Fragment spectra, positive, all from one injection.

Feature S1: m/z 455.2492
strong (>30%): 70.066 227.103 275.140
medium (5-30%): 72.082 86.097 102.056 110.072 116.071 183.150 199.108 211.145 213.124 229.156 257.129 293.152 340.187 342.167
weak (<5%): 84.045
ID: Likely formula C21H34N4O7 ([M+H]+, ion C21H35N4O7+). Class: Polypeptides. Elutes at 419 s.
Assigned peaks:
- 342.167: C15H24N3O6+
- 340.187: C16H26N3O5+
- 275.140: C15H19N2O3+
- 229.156: C11H21N2O3+
- 227.103: C10H15N2O4+
- 213.124: C10H17N2O3+
- 211.145: C11H19N2O2+
- 199.108: C9H15N2O3+
- 183.150: C10H19N2O+
- 116.071: C5H10NO2+
- 110.072: C5H8N3+
- 102.056: C4H8NO2+
- 86.097: C5H12N+
- 84.045: C4H6NO+
- 72.082: C4H10N+
- 70.066: C4H8N+

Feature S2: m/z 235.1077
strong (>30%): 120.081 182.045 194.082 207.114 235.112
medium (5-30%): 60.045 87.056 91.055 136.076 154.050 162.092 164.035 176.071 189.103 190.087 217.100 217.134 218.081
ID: The ion is C12H15N2O3+. Class: Carboxylic acids and derivatives. Elutes at 420 s.
Assigned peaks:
- 218.081: C12H12NO3+ loss of NH3
- 207.114: C11H15N2O2+ loss of CO
- 194.082: C10H12NO3+ loss of C2H3N
- 190.087: C11H12NO2+ loss of CH3NO
- 189.103: C11H13N2O+ loss of CH2O2
- 176.071: C10H10NO2+ loss of C2H5NO
- 164.035: C8H6NO3+ loss of C4H9N
- 162.092: C10H12NO+ loss of C2H3NO2
- 154.050: C7H8NO3+ loss of C5H7N
- 136.076: C8H10NO+ loss of C4H5NO2
- 120.081: C8H10N+
- 91.055: C7H7+
- 87.056: C3H7N2O+
- 60.045: C2H6NO+

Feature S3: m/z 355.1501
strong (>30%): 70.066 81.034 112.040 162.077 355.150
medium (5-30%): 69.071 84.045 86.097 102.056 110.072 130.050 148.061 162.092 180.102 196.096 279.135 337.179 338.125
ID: Likely formula C16H22N2O7 ([M+H]+, ion C16H23N2O7+). Elutes at 421 s.
Assigned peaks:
- 355.150: C16H23N2O7+ precursor
- 338.125: C16H20NO7+ loss of NH3
- 279.135: C14H19N2O4+ loss of C2H4O3
- 180.102: C10H14NO2+
- 162.092: C10H12NO+
- 162.077: C6H12NO4+
- 148.061: C5H10NO4+
- 130.050: C5H8NO3+
- 112.040: C5H6NO2+
- 102.056: C4H8NO2+
- 86.097: C5H12N+
- 84.045: C4H6NO+
- 81.034: C5H5O+
- 70.066: C4H8N+
- 69.071: C5H9+

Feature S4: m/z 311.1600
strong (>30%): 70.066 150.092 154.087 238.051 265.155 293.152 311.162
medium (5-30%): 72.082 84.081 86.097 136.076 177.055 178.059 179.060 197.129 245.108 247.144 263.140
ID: Ion formula probably C15H23N2O5+. Elutes at 422 s.
Assigned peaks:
- 311.162: C15H23N2O5+ precursor
- 293.152: C15H21N2O4+ loss of H2O
- 265.155: C14H21N2O3+ loss of CH2O2
- 263.140: C14H19N2O3+ loss of CH4O2
- 247.144: C14H19N2O2+ loss of CH2O2 + H2O
- 197.129: C10H17N2O2+
- 179.060: C12H7N2+
- 177.055: C10H9O3+
- 154.087: C8H12NO2+
- 150.092: C9H12NO+
- 136.076: C8H10NO+
- 86.097: C5H12N+
- 84.081: C5H10N+
- 72.082: C4H10N+
- 70.066: C4H8N+

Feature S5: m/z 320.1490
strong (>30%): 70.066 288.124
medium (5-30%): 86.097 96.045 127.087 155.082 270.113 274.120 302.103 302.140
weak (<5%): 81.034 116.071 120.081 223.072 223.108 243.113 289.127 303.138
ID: Not annotated. Elutes at 422 s.

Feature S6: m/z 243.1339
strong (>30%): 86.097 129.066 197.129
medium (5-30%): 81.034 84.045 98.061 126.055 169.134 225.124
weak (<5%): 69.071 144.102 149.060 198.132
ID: The ion is C11H19N2O4+. Class: Carboxylic acids and derivatives. Possibly formed in the source. Elutes at 423 s.
Assigned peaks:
- 225.124: C11H17N2O3+ loss of H2O
- 197.129: C10H17N2O2+ loss of CH2O2
- 169.134: C9H17N2O+ loss of C2H2O3
- 129.066: C5H9N2O2+
- 126.055: C6H8NO2+
- 98.061: C5H8NO+
- 86.097: C5H12N+
- 84.045: C4H6NO+
- 81.034: C5H5O+
- 69.071: C5H9+

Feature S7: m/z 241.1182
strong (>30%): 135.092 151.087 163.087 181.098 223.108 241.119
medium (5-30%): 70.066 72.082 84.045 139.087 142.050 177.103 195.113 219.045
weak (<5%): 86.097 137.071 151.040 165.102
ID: Likely formula C11H16N2O4 ([M+H]+, ion C11H17N2O4+). Elutes at 423 s.
Assigned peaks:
- 241.119: C11H17N2O4+ precursor
- 223.108: C11H15N2O3+ loss of H2O
- 195.113: C10H15N2O2+ loss of CH2O2
- 181.098: C9H13N2O2+ loss of C2H4O2
- 177.103: C10H13N2O+ loss of CH2O2 + H2O
- 165.102: C9H13N2O+ loss of C2H4O3
- 163.087: C9H11N2O+ loss of C2H6O3
- 151.087: C8H11N2O+ loss of C3H6O3
- 151.040: C8H7O3+ loss of C3H10N2O
- 142.050: C6H8NO3+ loss of C5H9NO
- 139.087: C7H11N2O+
- 137.071: C7H9N2O+
- 135.092: C8H11N2+
- 86.097: C5H12N+
- 84.045: C4H6NO+
- 72.082: C4H10N+
- 70.066: C4H8N+

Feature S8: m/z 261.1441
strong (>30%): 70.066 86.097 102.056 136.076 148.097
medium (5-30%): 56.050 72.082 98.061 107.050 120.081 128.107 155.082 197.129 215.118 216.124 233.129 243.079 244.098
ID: The ion is C11H21N2O5+. Class: Carboxylic acids and derivatives. Possibly formed in the source. Elutes at 425 s.
Assigned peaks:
- 216.124: C10H18NO4+ loss of CH3NO
- 197.129: C10H17N2O2+ loss of CH2O2 + H2O
- 155.082: C7H11N2O2+
- 148.097: C6H14NO3+
- 136.076: C8H10NO+
- 128.107: C7H14NO+
- 120.081: C8H10N+
- 107.050: C7H7O+
- 102.056: C4H8NO2+
- 98.061: C5H8NO+
- 86.097: C5H12N+
- 72.082: C4H10N+
- 70.066: C4H8N+
- 56.050: C3H6N+

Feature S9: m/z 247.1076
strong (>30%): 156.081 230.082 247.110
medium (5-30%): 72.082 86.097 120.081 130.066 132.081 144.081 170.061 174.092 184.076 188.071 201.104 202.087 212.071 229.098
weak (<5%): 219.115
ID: The ion is C13H15N2O3+. Possibly formed in the source. Elutes at 427 s.
Assigned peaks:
- 247.110: C13H15N2O3+ precursor
- 230.082: C13H12NO3+ loss of NH3
- 229.098: C13H13N2O2+ loss of H2O
- 219.115: C12H15N2O2+ loss of CO
- 212.071: C13H10NO2+ loss of H2O + NH3
- 202.087: C12H12NO2+ loss of CH3NO
- 188.071: C11H10NO2+ loss of C2H5NO
- 184.076: C12H10NO+ loss of CH5NO2
- 174.092: C11H12NO+ loss of C2H3NO2
- 170.061: C11H8NO+ loss of C2H7NO2
- 156.081: C11H10N+ loss of C2H5NO3
- 144.081: C10H10N+
- 132.081: C9H10N+
- 130.066: C9H8N+
- 120.081: C8H10N+
- 72.082: C4H10N+

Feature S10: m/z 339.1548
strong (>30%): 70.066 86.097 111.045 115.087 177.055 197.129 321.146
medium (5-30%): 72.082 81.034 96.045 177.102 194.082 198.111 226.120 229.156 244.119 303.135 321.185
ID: Ion formula probably C16H23N2O6+. Another ion of the same compound would help confirm this. Elutes at 431 s.
Assigned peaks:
- 321.146: C16H21N2O5+ loss of H2O
- 303.135: C16H19N2O4+ loss of 2 H2O
- 244.119: C11H18NO5+ loss of C5H5NO
- 226.120: C12H18O4+•
- 197.129: C10H17N2O2+
- 194.082: C10H12NO3+
- 177.102: C10H13N2O+
- 177.055: C10H9O3+
- 115.087: C5H11N2O+
- 111.045: C6H7O2+
- 96.045: C5H6NO+
- 86.097: C5H12N+
- 81.034: C5H5O+
- 72.082: C4H10N+
- 70.066: C4H8N+

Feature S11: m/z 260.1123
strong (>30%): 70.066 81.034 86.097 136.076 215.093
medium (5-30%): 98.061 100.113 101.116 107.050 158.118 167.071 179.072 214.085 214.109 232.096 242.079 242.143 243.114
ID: Ion formula probably C11H18NO6+. Another ion of the same compound would help confirm this. Elutes at 431 s.
Assigned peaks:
- 242.079: C11H14O6+•
- 215.093: C10H15O5+ loss of CH3NO
- 214.085: C10H14O5+•
- 167.071: C9H11O3+ loss of C2H7NO3
- 158.118: C8H16NO2+
- 136.076: C8H10NO+
- 107.050: C7H7O+
- 100.113: C6H14N+
- 98.061: C5H8NO+
- 86.097: C5H12N+
- 81.034: C5H5O+
- 70.066: C4H8N+

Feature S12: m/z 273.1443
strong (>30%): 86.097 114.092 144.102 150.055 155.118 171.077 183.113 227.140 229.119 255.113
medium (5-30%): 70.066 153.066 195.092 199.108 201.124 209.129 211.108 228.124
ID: The ion is C12H21N2O5+. Class: Carboxylic acids and derivatives. Elutes at 432 s.
Assigned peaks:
- 229.119: C10H17N2O4+ loss of C2H4O
- 228.124: C11H18NO4+ loss of CH3NO
- 227.140: C11H19N2O3+ loss of CH2O2
- 211.108: C10H15N2O3+ loss of C2H6O2
- 209.129: C11H17N2O2+ loss of CH2O2 + H2O
- 201.124: C9H17N2O3+ loss of C3H4O2
- 199.108: C9H15N2O3+ loss of C3H6O2
- 183.113: C9H15N2O2+ loss of C3H6O3
- 171.077: C7H11N2O3+
- 155.118: C8H15N2O+
- 153.066: C7H9N2O2+
- 150.055: C8H8NO2+
- 144.102: C7H14NO2+
- 114.092: C6H12NO+
- 86.097: C5H12N+
- 70.066: C4H8N+

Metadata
Source given for the study: cereal vinegar sediment (food)
Mass spectrometer: Q Exactive HF-X
Preparation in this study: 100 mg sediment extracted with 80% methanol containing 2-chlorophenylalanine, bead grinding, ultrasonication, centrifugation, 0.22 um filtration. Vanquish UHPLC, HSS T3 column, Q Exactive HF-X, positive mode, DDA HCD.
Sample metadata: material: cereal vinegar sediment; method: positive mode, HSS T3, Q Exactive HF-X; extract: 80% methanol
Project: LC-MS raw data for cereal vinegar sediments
Keywords: cereal vinegar sediment, LC-MS
MassIVE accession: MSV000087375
